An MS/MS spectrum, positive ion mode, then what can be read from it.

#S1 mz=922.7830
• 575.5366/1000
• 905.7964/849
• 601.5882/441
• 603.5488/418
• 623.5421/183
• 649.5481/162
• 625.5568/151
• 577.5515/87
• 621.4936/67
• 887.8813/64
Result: Tentative composition C59H104NO6+. Retention time: 1641 s.

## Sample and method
Mass spectrometer: LTQ Velos ETD
Run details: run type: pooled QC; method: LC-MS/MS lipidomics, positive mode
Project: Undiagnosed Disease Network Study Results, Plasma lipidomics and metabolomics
